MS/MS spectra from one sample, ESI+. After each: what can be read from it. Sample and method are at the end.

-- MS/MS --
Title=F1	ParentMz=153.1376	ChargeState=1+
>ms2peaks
153.137 1.000 precursor
137.115 0.039
125.108 0.120 C7H13N2+ loss of C2H4
112.102 0.024
98.086 0.019
98.067 0.021
96.080 0.026 C6H10N+ loss of C3H7N
ID: The ion is C9H17N2+. RT 611 s.

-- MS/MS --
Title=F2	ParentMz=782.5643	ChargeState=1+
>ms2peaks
782.564 0.335 precursor
725.494 0.045
724.492 0.135
723.488 0.343 C39H73NaO8P+ loss of C3H9N
601.503 0.038
600.497 0.152
599.496 0.442
599.365 0.025
579.523 0.025
578.518 0.109
577.516 0.300
468.256 0.020
467.250 0.048 C23H41NaO6P+
441.233 0.028
265.248 0.035
239.236 0.040 C16H31O+
184.072 0.192
164.993 0.055
147.982 0.022
146.981 1.000
95.084 0.030
ID: The ion is C42H82NNaO8P+. RT 625 s.

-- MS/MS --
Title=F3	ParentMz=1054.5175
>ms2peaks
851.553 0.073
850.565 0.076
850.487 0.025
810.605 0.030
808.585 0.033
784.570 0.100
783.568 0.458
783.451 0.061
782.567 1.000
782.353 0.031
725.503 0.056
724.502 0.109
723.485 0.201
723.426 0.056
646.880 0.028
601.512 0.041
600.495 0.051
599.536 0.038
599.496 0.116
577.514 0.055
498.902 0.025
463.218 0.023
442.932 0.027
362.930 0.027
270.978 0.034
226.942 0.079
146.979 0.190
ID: Unassigned. RT 649 s.

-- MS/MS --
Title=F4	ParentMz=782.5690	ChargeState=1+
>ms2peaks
782.569 0.316 precursor
725.498 0.029
724.496 0.116
723.497 0.341 C39H73NaO8P+ loss of C3H9N
723.356 0.023
601.500 0.035
600.503 0.163
599.499 0.420
578.524 0.112
577.518 0.237
467.254 0.045 C23H41NaO6P+
265.251 0.037
239.235 0.036
184.073 0.106
164.994 0.048
147.980 0.022
146.982 1.000
ID: The ion is C42H82NNaO8P+. Class: Glycerophospholipids. RT 656 s.

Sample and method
Source given for the study: animalia
Mass spectrometer: maXis
Preparation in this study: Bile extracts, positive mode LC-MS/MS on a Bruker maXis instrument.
Method: positive mode LC-MS/MS, maXis
Material: bile
Title: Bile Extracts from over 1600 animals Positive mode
